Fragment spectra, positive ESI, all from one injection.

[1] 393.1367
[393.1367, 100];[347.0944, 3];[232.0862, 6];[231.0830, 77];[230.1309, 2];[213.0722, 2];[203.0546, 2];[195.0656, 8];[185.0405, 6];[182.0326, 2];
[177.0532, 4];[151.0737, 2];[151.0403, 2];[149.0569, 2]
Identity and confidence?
C14H26NaO11+; most likely C14H26O11 as [M+Na]+. No structure assigned. Likely class: Organooxygen compounds. Observed at 0.4 min.
Annotated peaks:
177.0532 = C10H9O3+
185.0405 = C6H10NaO5+
195.0656 = C10H11O4+
231.0830 = C8H16NaO6+
393.1367 = precursor
Ranked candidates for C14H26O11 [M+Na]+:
CCOC1OC(CO)C(O)C(O)C1OC1OC(CO)C(O)C(O)C1O, p=13%
CCOC1(COC2(CO)OC(CO)C(O)C2O)OC(CO)C(O)C1O, p=8%
something else, p=79%

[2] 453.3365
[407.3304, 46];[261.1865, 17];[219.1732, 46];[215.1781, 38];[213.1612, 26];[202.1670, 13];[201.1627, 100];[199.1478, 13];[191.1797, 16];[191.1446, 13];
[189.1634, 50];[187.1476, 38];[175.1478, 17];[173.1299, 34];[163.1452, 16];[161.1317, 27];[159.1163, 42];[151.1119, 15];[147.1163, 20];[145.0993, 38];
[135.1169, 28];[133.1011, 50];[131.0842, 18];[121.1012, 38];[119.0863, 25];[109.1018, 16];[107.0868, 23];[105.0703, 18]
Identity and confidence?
Composition C30H45O3+; not identified further. Likely class: Prenol lipids. Observed at 6.1 min.
Annotated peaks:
105.0703 = C8H9+
109.1018 = C8H13+
121.1012 = C9H13+
131.0842 = C10H11+
133.1011 = C10H13+
135.1169 = C10H15+
147.1163 = C11H15+
151.1119 = C10H15O+
159.1163 = C12H15+
161.1317 = C12H17+
175.1478 = C13H19+
187.1476 = C14H19+
189.1634 = C14H21+
191.1797 = C14H23+
199.1478 = C15H19+
201.1627 = C15H21+
215.1781 = C16H23+
219.1732 = C15H23O+
407.3304 = C29H43O+

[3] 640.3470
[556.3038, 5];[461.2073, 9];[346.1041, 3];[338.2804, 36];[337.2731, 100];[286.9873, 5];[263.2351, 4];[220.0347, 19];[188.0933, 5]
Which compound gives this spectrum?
C29H55NO12P+; most likely C29H54NO12P as [M+H]+. No structure assigned. Likely class: Glycerophospholipids. Observed at 6.5 min.
Annotated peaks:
220.0347 = C7H11NO5P+
263.2351 = C18H31O+
337.2731 = C21H37O3+
556.3038 = C28H47NO8P+
Ranked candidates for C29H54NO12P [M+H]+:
CCCCCC=CCC=CCCCCCCCC(=O)OC(CO)COP(=O)(O)OCCNCC1(O)OCC(O)C(O)C1O, p=19%
CCCCCC=CCC=CCCCCCCCC(=O)OCC(O)COP(=O)(O)OCCNCC1(O)OCC(O)C(O)C1O, p=18%
something else, p=63%

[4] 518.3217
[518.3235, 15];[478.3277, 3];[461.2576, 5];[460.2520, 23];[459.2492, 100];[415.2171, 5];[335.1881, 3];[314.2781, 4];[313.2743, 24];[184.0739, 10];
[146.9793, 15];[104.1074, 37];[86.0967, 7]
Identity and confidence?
C24H50NO7P, [M+Na]+: LPC 16:0 or an isomer (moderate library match). The spectrum gives chain length, not branching or attachment site. Belongs to lysophosphatidylcholine. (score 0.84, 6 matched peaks). Observed at 7.0 min.
Annotated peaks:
86.0967 = C5H12N+
104.1074 = C5H14NO+
459.2492 = C21H41NaO7P+
518.3235 = precursor

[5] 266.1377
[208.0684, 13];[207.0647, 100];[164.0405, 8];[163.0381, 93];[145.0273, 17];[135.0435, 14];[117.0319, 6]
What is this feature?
C14H20NO4, seen as [M]+. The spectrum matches Caffeoylcholine, C[N+](C)(C)CCOC(=O)C=Cc1ccc(O)c(O)c1 (MSI level 2). A positional isomer or stereoisomer could give the same spectrum. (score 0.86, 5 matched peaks). Observed at 1.0 min.
Annotated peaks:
117.0319 = C8H5O+
135.0435 = C8H7O2+ from *C=Cc1ccc(O)c(O)c1
145.0273 = C9H5O2+
163.0381 = C9H7O3+ caffeoyl acylium
207.0647 = C11H11O4+ from *CCOC(=O)C=Cc1ccc(O)c(O)c1

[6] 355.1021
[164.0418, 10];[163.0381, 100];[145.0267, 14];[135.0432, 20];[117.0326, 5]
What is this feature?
Neutral formula C16H18O9 ([M+H]+); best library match Chlorogenic Acid, SMILES C1(O)(C(=O)O)CC(O)C(O)C(OC(=O)C=Cc2ccc(O)c(O)c2)C1. Alternative with the same formula: Cryptochlorogenic acid (O=C(C=Cc1ccc(O)c(O)c1)OC1C(O)CC(O)(C(=O)O)CC1O). Observed at 2.1 min.
Annotated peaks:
117.0326 = C8H5O+
135.0432 = C8H7O2+
145.0267 = C9H5O2+
163.0381 = C9H7O3+

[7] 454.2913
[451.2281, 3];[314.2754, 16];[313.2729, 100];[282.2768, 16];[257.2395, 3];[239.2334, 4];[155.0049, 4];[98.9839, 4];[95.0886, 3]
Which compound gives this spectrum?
Lipid: LPE 16:0 (C21H44NO7P, [M+H]+). Branching and the place of the chain on the backbone are not determined. Observed at 6.9 min.
Annotated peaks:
282.2768 = C18H36NO+
313.2729 = C19H37O3+

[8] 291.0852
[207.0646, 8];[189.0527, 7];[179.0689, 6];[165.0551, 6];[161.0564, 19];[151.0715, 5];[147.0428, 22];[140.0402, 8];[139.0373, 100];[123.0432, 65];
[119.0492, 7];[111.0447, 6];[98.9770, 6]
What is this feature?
Putatively epicatechin (C15H14O6, [M+H]+): Oc1cc(C2Oc3cc(O)cc(O)c3CC2O)ccc1O Could also be 3`,4,4`,5,7-Pentahydroxyflavan (Oc1cc(O)c2c(c1)OC(c1ccc(O)c(O)c1)CC2O). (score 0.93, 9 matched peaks). Observed at 3.1 min.
Annotated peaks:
119.0492 = C8H7O+
123.0432 = C7H7O2+
139.0373 = C7H7O3+
147.0428 = C9H7O2+
165.0551 = C9H9O3+
179.0689 = C10H11O3+
189.0527 = C11H9O3+
207.0646 = C11H11O4+

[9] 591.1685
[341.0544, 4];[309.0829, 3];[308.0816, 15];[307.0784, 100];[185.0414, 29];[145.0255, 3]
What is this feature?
Composition C26H32NaO14+; not identified further. Observed at 2.1 min.
Annotated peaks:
185.0414 = C6H10NaO5+

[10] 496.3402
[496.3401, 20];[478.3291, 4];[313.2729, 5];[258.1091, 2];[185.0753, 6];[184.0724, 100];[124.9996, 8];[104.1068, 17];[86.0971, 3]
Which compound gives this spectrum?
Lipid: LPC 16:0 (C24H50NO7P, [M+H]+). Branching and the place of the chain on the backbone are not determined. Observed at 7.0 min.
Annotated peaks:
104.1068 = C5H14NO+
124.9996 = C2H6O4P+
184.0724 = C5H15NO4P+
313.2729 = C19H37O3+
496.3401 = precursor

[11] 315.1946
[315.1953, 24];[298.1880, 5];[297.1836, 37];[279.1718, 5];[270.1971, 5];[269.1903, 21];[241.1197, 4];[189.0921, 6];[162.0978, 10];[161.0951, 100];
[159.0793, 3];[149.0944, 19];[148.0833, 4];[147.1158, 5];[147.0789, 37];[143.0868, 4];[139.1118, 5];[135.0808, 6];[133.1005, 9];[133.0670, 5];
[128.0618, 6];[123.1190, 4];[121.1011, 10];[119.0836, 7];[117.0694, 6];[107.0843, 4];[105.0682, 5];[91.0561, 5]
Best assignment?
Composition C20H27O3+; not identified further. Observed at 7.4 min.
Annotated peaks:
105.0682 = C8H9+
107.0843 = C8H11+
117.0694 = C9H9+
121.1011 = C9H13+
133.1005 = C10H13+
135.0808 = C9H11O+
139.1118 = C9H15O+
147.0789 = C10H11O+
147.1158 = C11H15+
149.0944 = C10H13O+
161.0951 = C11H13O+
241.1197 = C16H17O2+
269.1903 = C19H25O+
279.1718 = C20H23O+
297.1836 = C20H25O2+
315.1953 = precursor

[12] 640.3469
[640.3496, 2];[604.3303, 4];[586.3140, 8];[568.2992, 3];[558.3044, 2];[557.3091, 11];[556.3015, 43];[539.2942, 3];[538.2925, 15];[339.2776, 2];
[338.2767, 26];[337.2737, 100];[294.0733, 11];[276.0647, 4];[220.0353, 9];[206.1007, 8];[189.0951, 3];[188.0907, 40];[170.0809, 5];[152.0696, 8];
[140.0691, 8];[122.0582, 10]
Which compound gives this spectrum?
C29H55NO12P+; most likely C29H54NO12P as [M+H]+. No structure assigned. Likely class: Glycerophospholipids. Observed at 6.6 min.
Annotated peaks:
140.0691 = C7H10NO2+
152.0696 = C8H10NO2+
170.0809 = C8H12NO3+
188.0907 = C8H14NO4+
206.1007 = C8H16NO5+
220.0353 = C7H11NO5P+
276.0647 = C17H10NO3+
337.2737 = C21H37O3+
556.3015 = C28H47NO8P+
586.3140 = C29H49NO9P+
640.3496 = precursor
Ranked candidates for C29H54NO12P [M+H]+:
CCCCCC=CCC=CCCCCCCCC(=O)OCC(O)COP(=O)(O)OCCNCC1(O)OCC(O)C(O)C1O, p=44%
CCCCCC=CCC=CCCCCCCCC(=O)OC(CO)COP(=O)(O)OCCNCC1(O)OCC(O)C(O)C1O, p=27%
Hexosyl LPE 18:2, CCCCCC=CCC=CCCCCCCCC(=O)OC(CO)COP(=O)(O)OCCNC1OC(CO)C(O)C(O)C1O, p=6%
something else, p=23%

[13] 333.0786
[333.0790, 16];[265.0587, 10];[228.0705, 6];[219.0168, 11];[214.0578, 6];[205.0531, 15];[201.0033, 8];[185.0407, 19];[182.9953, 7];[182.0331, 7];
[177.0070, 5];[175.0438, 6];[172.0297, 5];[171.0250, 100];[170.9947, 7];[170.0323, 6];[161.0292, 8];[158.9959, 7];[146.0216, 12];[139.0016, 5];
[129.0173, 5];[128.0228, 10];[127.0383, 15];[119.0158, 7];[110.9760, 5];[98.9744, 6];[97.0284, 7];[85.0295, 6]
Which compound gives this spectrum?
No annotation. Observed at 0.4 min.

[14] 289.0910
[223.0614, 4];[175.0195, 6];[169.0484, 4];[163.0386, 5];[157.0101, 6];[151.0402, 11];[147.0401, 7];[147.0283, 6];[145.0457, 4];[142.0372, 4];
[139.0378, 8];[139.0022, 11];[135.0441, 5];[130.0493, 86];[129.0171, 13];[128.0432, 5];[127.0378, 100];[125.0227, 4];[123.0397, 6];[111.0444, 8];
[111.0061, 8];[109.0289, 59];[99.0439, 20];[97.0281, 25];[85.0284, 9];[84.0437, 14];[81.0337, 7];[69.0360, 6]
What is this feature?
Composition C12H17O8+; not identified further. Observed at 0.3 min.
Annotated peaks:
81.0337 = C5H5O+
85.0284 = C4H5O2+
97.0281 = C5H5O2+
99.0439 = C5H7O2+
109.0289 = C6H5O2+
111.0061 = C5H3O3+
111.0444 = C6H7O2+
127.0378 = C6H7O3+
129.0171 = C5H5O4+
135.0441 = C8H7O2+
139.0378 = C7H7O3+
147.0283 = C5H7O5+
163.0386 = C9H7O3+

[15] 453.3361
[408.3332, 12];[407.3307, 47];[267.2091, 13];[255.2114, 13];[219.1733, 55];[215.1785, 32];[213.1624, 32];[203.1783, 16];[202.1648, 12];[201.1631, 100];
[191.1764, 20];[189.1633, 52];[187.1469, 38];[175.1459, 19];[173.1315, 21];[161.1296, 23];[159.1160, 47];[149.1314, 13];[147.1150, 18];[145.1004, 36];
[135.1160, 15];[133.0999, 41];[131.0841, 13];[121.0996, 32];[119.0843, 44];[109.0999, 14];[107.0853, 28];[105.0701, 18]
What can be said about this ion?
Composition C30H45O3+; not identified further. Observed at 6.4 min.
Annotated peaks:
105.0701 = C8H9+
107.0853 = C8H11+
109.0999 = C8H13+
119.0843 = C9H11+
121.0996 = C9H13+
131.0841 = C10H11+
133.0999 = C10H13+
135.1160 = C10H15+
145.1004 = C11H13+
149.1314 = C11H17+
159.1160 = C12H15+
173.1315 = C13H17+
187.1469 = C14H19+
189.1633 = C14H21+
201.1631 = C15H21+
203.1783 = C15H23+
213.1624 = C16H21+
215.1785 = C16H23+
219.1733 = C15H23O+
255.2114 = C19H27+
267.2091 = C20H27+
407.3307 = C29H43O+

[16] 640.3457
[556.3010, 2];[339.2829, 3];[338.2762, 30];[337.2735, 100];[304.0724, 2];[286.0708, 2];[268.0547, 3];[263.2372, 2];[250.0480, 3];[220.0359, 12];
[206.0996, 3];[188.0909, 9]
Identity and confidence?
Composition C29H55NO12P+; not identified further. Likely class: Glycerophospholipids. Observed at 6.5 min.
Annotated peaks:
188.0909 = C8H14NO4+
220.0359 = C7H11NO5P+
337.2735 = C21H37O3+

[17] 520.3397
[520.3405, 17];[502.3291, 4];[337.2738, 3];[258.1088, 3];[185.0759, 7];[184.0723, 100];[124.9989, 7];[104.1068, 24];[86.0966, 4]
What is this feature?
Level 3: LPC 18:2 | C26H50NO7P | [M+H]+. The chain is known only by its carbons and double bonds. Observed at 6.8 min.
Annotated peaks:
86.0966 = C5H12N+
104.1068 = C5H14NO+
124.9989 = C2H6O4P+
184.0723 = C5H15NO4P+
520.3405 = precursor

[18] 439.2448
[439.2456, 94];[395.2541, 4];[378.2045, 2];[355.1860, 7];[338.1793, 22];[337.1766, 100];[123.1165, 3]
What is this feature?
C25H36NaO5+; most likely C25H36O5 as [M+Na]+. No structure assigned. Observed at 7.5 min.
Annotated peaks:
355.1860 = C20H28NaO4+
439.2456 = precursor

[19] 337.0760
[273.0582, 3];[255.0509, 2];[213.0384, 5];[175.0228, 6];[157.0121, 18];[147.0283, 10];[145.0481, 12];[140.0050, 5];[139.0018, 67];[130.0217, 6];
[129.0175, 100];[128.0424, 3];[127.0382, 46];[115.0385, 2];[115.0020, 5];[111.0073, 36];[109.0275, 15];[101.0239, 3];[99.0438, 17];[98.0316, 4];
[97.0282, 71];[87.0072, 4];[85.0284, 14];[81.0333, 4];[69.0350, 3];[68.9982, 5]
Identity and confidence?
Composition C12H17O11+; not identified further. Observed at 0.3 min.
Annotated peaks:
85.0284 = C4H5O2+
87.0072 = C3H3O3+
97.0282 = C5H5O2+
99.0438 = C5H7O2+
109.0275 = C6H5O2+
111.0073 = C5H3O3+
115.0020 = C4H3O4+
127.0382 = C6H7O3+
129.0175 = C5H5O4+
145.0481 = C6H9O4+
147.0283 = C5H7O5+
157.0121 = C6H5O5+
175.0228 = C6H7O6+
213.0384 = C9H9O6+

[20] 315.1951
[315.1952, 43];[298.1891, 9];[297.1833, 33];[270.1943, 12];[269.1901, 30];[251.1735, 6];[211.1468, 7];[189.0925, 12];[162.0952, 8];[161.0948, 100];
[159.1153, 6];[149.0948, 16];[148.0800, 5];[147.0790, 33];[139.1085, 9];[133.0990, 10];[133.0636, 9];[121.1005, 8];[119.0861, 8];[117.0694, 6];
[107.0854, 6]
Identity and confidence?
Composition C20H27O3+; not identified further. Observed at 7.5 min.
Annotated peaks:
107.0854 = C8H11+
117.0694 = C9H9+
119.0861 = C9H11+
121.1005 = C9H13+
133.0636 = C9H9O+
147.0790 = C10H11O+
149.0948 = C10H13O+
159.1153 = C12H15+
161.0948 = C11H13O+
211.1468 = C16H19+
269.1901 = C19H25O+
297.1833 = C20H25O2+
315.1952 = precursor

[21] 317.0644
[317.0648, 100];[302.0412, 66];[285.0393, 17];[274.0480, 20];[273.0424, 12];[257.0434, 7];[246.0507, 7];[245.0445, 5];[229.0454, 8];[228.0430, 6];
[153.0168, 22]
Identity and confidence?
Composition C16H13O7+; not identified further. Likely class: Flavonoids. Observed at 5.1 min.
Annotated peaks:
153.0168 = C7H5O4+
245.0445 = C13H9O5+
246.0507 = C13H10O5+•
257.0434 = C14H9O5+
274.0480 = C14H10O6+•
285.0393 = C15H9O6+
302.0412 = C15H10O7+•
317.0648 = precursor

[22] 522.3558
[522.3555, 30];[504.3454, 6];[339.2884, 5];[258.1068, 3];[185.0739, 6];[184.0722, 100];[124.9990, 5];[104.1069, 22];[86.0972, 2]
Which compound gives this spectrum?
LPC 18:1, C26H52NO7P, [M+H]+; lysophosphatidylcholine by its class-specific fragments. The chain is known only by its carbons and double bonds. Observed at 7.2 min.
Annotated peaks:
104.1069 = C5H14NO+
124.9990 = C2H6O4P+
184.0722 = C5H15NO4P+
339.2884 = C21H39O3+
504.3454 = C26H51NO6P+
522.3555 = precursor

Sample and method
Source given for the study: food metagenome
MS platform: maXis
Study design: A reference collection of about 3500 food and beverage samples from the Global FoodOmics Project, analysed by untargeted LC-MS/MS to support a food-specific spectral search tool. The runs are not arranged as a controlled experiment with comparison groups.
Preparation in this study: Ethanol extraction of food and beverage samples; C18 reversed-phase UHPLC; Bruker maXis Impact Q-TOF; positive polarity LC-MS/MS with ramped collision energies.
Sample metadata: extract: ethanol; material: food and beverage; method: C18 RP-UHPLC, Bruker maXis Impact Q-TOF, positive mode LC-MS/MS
Project: Global Foodomics dataset 3500
